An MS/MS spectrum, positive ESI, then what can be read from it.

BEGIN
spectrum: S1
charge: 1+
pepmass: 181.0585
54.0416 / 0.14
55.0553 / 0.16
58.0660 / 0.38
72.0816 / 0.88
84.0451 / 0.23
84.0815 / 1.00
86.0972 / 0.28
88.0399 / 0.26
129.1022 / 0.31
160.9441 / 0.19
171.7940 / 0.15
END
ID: Composition C6H10N2NaO3+; not identified further. This ion alone may not settle the call. Confidence 0.92. RT = 115 s.
Peak formulas, by exact mass: 55.0553 C4H7+ | 58.0660 C3H8N+ | 72.0816 C4H10N+ | 84.0451 C4H6NO+ (C2H4NNaO2 lost) | 84.0815 C5H10N+ (CNNaO3 lost) | 88.0399 C3H6NO2+ (C3H4NNaO lost)

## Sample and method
Mass spectrometer: Q Exactive
Method: iterative inclusion list acquisition
Material: sewage sludge
Title: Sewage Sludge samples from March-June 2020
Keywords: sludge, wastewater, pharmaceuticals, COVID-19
